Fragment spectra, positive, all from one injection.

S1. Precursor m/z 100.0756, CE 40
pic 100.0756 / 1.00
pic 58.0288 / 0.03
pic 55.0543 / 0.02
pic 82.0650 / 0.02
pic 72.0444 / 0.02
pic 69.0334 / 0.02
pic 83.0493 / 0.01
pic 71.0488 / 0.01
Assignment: Ion formula C5H10NO+; adduct and structure open. Elutes at 1320 s.
Assigned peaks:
- m/z 55.0543 C4H7+ (CH3NO lost)
- m/z 58.0288 C2H4NO+ (C3H6 lost)
- m/z 69.0334 C4H5O+ (CH5N lost)
- m/z 71.0488 C4H7O+ (CH3N lost)
- m/z 72.0444 C3H6NO+ (C2H4 lost)
- m/z 82.0650 C5H8N+ (H2O lost)
- m/z 83.0493 C5H7O+ (NH3 lost)
- m/z 100.0756 C5H10NO+ (precursor)

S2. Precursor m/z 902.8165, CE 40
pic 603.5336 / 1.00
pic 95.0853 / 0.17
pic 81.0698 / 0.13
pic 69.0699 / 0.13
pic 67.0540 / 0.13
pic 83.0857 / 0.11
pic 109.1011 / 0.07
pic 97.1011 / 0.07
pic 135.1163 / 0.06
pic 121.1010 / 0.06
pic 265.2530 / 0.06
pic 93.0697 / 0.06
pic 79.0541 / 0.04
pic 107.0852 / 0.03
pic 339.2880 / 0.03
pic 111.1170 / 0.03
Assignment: Level 3: TG 54:3 | C57H104O6 | [M+NH4]+. Elutes at 1320 s.
Assigned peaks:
- m/z 67.0540 C5H7+
- m/z 69.0699 C5H9+
- m/z 79.0541 C6H7+
- m/z 81.0698 C6H9+
- m/z 83.0857 C6H11+
- m/z 93.0697 C7H9+
- m/z 95.0853 C7H11+
- m/z 97.1011 C7H13+
- m/z 109.1011 C8H13+
- m/z 121.1010 C9H13+
- m/z 135.1163 C10H15+
- m/z 265.2530 C18H33O+
- m/z 603.5336 C39H71O4+

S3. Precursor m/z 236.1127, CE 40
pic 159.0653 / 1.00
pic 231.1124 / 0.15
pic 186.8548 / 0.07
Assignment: Ion formula C9H18NO6+; adduct and structure open. Elutes at 1321 s.
Chance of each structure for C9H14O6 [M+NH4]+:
- 0.41 triacetin, CC(=O)OCC(COC(C)=O)OC(C)=O
- 0.59 none of these
Assigned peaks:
- m/z 159.0653 C7H11O4+ (C2H7NO2 lost)

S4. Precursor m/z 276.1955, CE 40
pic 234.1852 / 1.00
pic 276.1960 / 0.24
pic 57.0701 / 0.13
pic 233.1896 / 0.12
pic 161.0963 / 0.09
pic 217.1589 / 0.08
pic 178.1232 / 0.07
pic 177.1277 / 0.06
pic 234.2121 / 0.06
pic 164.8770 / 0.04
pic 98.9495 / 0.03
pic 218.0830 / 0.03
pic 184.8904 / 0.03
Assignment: Ion formula C17H26NO2+; adduct and structure open. Elutes at 1321 s.
Assigned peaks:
- m/z 57.0701 C4H9+
- m/z 161.0963 C11H13O+
- m/z 177.1277 C12H17O+ (C5H9NO lost)
- m/z 178.1232 C11H16NO+ (C6H10O lost)
- m/z 217.1589 C15H21O+ (C2H5NO lost)
- m/z 233.1896 C16H25O+ (HNCO lost)
- m/z 234.1852 C15H24NO+ (C2H2O lost)
- m/z 276.1960 C17H26NO2+ (precursor)

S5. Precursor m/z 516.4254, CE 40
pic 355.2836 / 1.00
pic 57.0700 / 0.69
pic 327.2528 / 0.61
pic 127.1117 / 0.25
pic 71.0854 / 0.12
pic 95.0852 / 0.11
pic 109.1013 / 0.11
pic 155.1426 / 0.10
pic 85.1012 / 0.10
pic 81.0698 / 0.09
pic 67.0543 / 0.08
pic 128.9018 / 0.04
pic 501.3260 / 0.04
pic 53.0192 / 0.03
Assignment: Ion C29H58NO6+, likely [M+NH4]+ of C29H54O6; structure open. Elutes at 1322 s.
Assigned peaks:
- m/z 57.0700 C4H9+
- m/z 67.0543 C5H7+
- m/z 71.0854 C5H11+
- m/z 81.0698 C6H9+
- m/z 85.1012 C6H13+
- m/z 95.0852 C7H11+
- m/z 109.1013 C8H13+
- m/z 127.1117 C8H15O+
- m/z 155.1426 C10H19O+
- m/z 327.2528 C19H35O4+
- m/z 355.2836 C21H39O4+

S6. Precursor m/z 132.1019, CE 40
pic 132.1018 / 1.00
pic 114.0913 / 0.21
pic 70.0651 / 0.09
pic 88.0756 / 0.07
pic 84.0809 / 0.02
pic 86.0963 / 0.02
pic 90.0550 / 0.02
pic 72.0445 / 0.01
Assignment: Level 3: C6H13NO2 | [M+H]+ | 4-(2-Hydroxyethyl)morpholine or isomer | OCCN1CCOCC1. Elutes at 1322 s.
Assigned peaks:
- m/z 70.0651 C4H8N+ (C2H6O2 lost)
- m/z 84.0809 C5H10N+ (CH4O2 lost)
- m/z 86.0963 C5H12N+ (CH2O2 lost)
- m/z 88.0756 C4H10NO+ (C2H4O lost)
- m/z 114.0913 C6H12NO+ (H2O lost)
- m/z 132.1018 C6H14NO2+ (precursor)

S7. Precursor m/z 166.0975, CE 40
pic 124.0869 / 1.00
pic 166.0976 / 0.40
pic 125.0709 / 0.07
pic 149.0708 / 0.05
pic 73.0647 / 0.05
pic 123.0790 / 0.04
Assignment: Ion formula C8H12N3O+; adduct and structure open. Elutes at 1322 s.
Assigned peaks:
- m/z 73.0647 C4H9O+ (C4H3N3 lost)
- m/z 124.0869 C6H10N3+ (C2H2O lost)
- m/z 125.0709 C6H9N2O+ (C2H3N lost)
- m/z 149.0708 C8H9N2O+ (NH3 lost)
- m/z 166.0976 C8H12N3O+ (precursor)

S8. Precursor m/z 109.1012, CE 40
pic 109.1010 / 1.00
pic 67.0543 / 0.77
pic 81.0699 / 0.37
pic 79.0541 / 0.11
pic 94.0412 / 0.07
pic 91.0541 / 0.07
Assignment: Ion formula C8H13+; adduct and structure open. Elutes at 1322 s.
Assigned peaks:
- m/z 67.0543 C5H7+ (C3H6 lost)
- m/z 79.0541 C6H7+ (C2H6 lost)
- m/z 81.0699 C6H9+ (C2H4 lost)
- m/z 109.1010 C8H13+ (precursor)

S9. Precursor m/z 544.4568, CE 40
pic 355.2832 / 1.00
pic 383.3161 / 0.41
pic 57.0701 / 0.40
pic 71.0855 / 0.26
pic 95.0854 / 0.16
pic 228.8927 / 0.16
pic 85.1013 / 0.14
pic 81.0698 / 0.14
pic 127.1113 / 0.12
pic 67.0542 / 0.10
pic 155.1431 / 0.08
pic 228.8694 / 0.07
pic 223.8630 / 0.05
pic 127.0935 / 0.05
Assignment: Ion C31H62NO6+, likely [M+NH4]+ of C31H58O6; structure open. Elutes at 1322 s.
Assigned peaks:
- m/z 57.0701 C4H9+
- m/z 67.0542 C5H7+
- m/z 71.0855 C5H11+
- m/z 81.0698 C6H9+
- m/z 85.1013 C6H13+
- m/z 95.0854 C7H11+
- m/z 127.1113 C8H15O+
- m/z 155.1431 C10H19O+
- m/z 355.2832 C21H39O4+
- m/z 383.3161 C23H43O4+

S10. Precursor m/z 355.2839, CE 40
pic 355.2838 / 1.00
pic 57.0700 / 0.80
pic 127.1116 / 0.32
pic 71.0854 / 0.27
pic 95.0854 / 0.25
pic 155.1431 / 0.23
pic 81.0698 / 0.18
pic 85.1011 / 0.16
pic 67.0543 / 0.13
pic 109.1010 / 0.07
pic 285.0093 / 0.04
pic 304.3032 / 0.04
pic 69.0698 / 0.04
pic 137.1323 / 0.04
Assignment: Ion formula C21H39O4+; adduct and structure open. Possibly formed in the source. Elutes at 1323 s.
Assigned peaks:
- m/z 57.0700 C4H9+
- m/z 67.0543 C5H7+
- m/z 69.0698 C5H9+
- m/z 71.0854 C5H11+
- m/z 81.0698 C6H9+
- m/z 85.1011 C6H13+
- m/z 95.0854 C7H11+
- m/z 109.1010 C8H13+
- m/z 127.1116 C8H15O+
- m/z 137.1323 C10H17+
- m/z 155.1431 C10H19O+
- m/z 355.2838 C21H39O4+ (precursor)

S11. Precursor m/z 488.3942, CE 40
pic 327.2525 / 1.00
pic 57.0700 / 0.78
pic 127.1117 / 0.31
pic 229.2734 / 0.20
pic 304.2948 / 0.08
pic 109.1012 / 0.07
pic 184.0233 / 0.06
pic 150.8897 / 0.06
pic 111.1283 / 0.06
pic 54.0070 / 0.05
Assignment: Ion formula probably C27H54NO6+. Elutes at 1323 s.
Assigned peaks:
- m/z 57.0700 C4H9+
- m/z 109.1012 C8H13+
- m/z 127.1117 C8H15O+
- m/z 327.2525 C19H35O4+

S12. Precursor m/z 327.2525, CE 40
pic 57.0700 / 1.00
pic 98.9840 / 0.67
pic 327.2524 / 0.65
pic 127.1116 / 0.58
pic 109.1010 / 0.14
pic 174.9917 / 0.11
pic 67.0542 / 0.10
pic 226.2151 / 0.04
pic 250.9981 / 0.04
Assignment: Ion formula C19H35O4+; adduct and structure open. Possibly formed in the source. Elutes at 1323 s.
Assigned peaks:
- m/z 57.0700 C4H9+
- m/z 67.0542 C5H7+
- m/z 109.1010 C8H13+
- m/z 127.1116 C8H15O+
- m/z 327.2524 C19H35O4+ (precursor)

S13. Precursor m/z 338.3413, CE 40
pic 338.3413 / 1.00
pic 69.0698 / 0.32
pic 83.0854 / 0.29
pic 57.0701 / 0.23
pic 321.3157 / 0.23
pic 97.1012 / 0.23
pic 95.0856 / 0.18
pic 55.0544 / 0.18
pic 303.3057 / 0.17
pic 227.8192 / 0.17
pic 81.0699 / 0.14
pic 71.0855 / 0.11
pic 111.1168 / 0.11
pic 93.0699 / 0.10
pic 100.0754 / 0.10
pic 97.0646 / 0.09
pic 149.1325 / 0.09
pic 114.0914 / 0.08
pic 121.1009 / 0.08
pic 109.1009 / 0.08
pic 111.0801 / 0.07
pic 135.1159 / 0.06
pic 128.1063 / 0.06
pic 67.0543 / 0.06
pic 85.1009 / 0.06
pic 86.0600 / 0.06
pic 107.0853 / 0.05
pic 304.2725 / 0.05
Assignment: Lipid FA 22:1 amide (C22H43NO, [M+H]+), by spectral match. Elutes at 1323 s.
Assigned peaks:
- m/z 55.0544 C4H7+
- m/z 57.0701 C4H9+
- m/z 67.0543 C5H7+
- m/z 69.0698 C5H9+
- m/z 71.0855 C5H11+
- m/z 81.0699 C6H9+
- m/z 83.0854 C6H11+
- m/z 85.1009 C6H13+
- m/z 86.0600 C4H8NO+
- m/z 93.0699 C7H9+
- m/z 95.0856 C7H11+
- m/z 97.0646 C6H9O+
- m/z 97.1012 C7H13+
- m/z 100.0754 C5H10NO+
- m/z 107.0853 C8H11+
- m/z 109.1009 C8H13+
- m/z 111.0801 C7H11O+
- m/z 111.1168 C8H15+
- m/z 114.0914 C6H12NO+
- m/z 121.1009 C9H13+
- m/z 128.1063 C7H14NO+
- m/z 135.1159 C10H15+
- m/z 149.1325 C11H17+
- m/z 321.3157 C22H41O+ (NH3 lost)
- m/z 338.3413 C22H44NO+ (precursor)

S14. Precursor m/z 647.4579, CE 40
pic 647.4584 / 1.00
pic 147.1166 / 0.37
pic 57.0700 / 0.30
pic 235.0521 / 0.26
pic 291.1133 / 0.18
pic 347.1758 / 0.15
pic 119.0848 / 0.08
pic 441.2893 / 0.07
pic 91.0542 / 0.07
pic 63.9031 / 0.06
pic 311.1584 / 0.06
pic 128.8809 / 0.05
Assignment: Ion C42H64O3P+, likely [M+H]+ of C42H63O3P; structure open. Elutes at 1324 s.
Chance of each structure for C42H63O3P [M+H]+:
- 0.30 Irgafos 168, CC(C)(C)c1ccc(OP(Oc2ccc(C(C)(C)C)cc2C(C)(C)C)Oc2ccc(C(C)(C)C)cc2C(C)(C)C)c(C(C)(C)C)c1
- 0.07 tris(3,5-ditert-butylphenyl) phosphite, CC(C)(C)c1cc(OP(Oc2cc(C(C)(C)C)cc(C(C)(C)C)c2)Oc2cc(C(C)(C)C)cc(C(C)(C)C)c2)cc(C(C)(C)C)c1
- 0.63 none of these
Assigned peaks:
- m/z 57.0700 C4H9+
- m/z 91.0542 C7H7+
- m/z 119.0848 C9H11+
- m/z 147.1166 C11H15+
- m/z 235.0521 C12H12O3P+
- m/z 291.1133 C16H20O3P+
- m/z 347.1758 C20H28O3P+
- m/z 647.4584 C42H64O3P+ (precursor)

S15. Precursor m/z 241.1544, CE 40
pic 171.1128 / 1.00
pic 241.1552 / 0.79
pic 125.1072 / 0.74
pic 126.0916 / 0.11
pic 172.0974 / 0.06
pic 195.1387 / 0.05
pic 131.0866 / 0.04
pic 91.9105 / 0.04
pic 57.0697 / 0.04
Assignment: Ion formula C12H21N2O3+; adduct and structure open. Likely class: Carboxylic acids and derivatives. Elutes at 1324 s.
Assigned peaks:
- m/z 125.1072 C7H13N2+
- m/z 126.0916 C7H12NO+
- m/z 171.1128 C8H15N2O2+ (C4H6O lost)
- m/z 172.0974 C8H14NO3+ (C4H7N lost)
- m/z 241.1552 C12H21N2O3+ (precursor)

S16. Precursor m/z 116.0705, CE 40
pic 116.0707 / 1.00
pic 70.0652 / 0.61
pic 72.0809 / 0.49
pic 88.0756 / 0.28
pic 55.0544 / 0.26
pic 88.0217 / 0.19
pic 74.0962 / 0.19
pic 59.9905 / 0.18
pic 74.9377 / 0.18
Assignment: Ion formula C5H10NO2+; adduct and structure open. Elutes at 1325 s.
Assigned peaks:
- m/z 55.0544 C4H7+ (CH3NO2 lost)
- m/z 70.0652 C4H8N+ (CH2O2 lost)
- m/z 72.0809 C4H10N+ (CO2 lost)
- m/z 88.0756 C4H10NO+ (CO lost)
- m/z 116.0707 C5H10NO2+ (precursor)

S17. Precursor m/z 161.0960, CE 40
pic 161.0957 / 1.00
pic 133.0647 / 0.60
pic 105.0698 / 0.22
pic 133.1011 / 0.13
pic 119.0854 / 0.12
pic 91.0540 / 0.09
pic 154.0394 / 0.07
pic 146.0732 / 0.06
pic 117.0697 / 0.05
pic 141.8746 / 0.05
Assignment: Ion formula C11H13O+; adduct and structure open. Possibly formed in the source. Elutes at 1325 s.
Assigned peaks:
- m/z 91.0540 C7H7+ (C4H6O lost)
- m/z 105.0698 C8H9+ (C3H4O lost)
- m/z 117.0697 C9H9+ (C2H4O lost)
- m/z 119.0854 C9H11+ (C2H2O lost)
- m/z 133.0647 C9H9O+ (C2H4 lost)
- m/z 133.1011 C10H13+ (CO lost)
- m/z 146.0732 C10H10O+•
- m/z 161.0957 C11H13O+ (precursor)

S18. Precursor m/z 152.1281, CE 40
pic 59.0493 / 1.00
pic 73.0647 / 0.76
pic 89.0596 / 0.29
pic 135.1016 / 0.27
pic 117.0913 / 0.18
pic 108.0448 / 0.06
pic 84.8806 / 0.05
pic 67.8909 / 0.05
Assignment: Ion C6H18NO3+, likely [M+NH4]+ of C6H14O3; structure open. Likely class: Organooxygen compounds. Elutes at 1325 s.
Assigned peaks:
- m/z 59.0493 C3H7O+ (C3H11NO2 lost)
- m/z 73.0647 C4H9O+ (C2H9NO2 lost)
- m/z 89.0596 C4H9O2+ (C2H9NO lost)
- m/z 117.0913 C6H13O2+ (H2O + NH3 lost)
- m/z 135.1016 C6H15O3+ (NH3 lost)

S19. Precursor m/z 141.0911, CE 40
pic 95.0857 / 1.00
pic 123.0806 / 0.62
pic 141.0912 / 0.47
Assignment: Ion formula C8H13O2+; adduct and structure open. Elutes at 1325 s.
Assigned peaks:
- m/z 95.0857 C7H11+ (CH2O2 lost)
- m/z 123.0806 C8H11O+ (H2O lost)
- m/z 141.0912 C8H13O2+ (precursor)

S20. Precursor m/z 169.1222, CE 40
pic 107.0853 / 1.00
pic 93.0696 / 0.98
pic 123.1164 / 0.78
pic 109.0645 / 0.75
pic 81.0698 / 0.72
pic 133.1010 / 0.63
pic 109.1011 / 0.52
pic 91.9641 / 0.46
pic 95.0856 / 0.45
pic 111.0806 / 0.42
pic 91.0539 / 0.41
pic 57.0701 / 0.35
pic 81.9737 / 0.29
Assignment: Ion C10H17O2+, likely [M+H]+ of C10H16O2; structure open. Elutes at 1326 s.
Assigned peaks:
- m/z 57.0701 C4H9+
- m/z 81.0698 C6H9+ (C4H8O2 lost)
- m/z 91.0539 C7H7+ (C3H10O2 lost)
- m/z 93.0696 C7H9+ (C3H8O2 lost)
- m/z 95.0856 C7H11+ (C3H6O2 lost)
- m/z 107.0853 C8H11+ (C2H6O2 lost)
- m/z 109.0645 C7H9O+ (C3H8O lost)
- m/z 109.1011 C8H13+ (C2H4O2 lost)
- m/z 111.0806 C7H11O+ (C3H6O lost)
- m/z 123.1164 C9H15+ (CH2O2 lost)
- m/z 133.1010 C10H13+ (2 H2O lost)

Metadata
MS platform: Thermo Q Exactive HF-X Orbitrap
Run type: pooled QC
Method: data-dependent MS/MS, positive mode
Run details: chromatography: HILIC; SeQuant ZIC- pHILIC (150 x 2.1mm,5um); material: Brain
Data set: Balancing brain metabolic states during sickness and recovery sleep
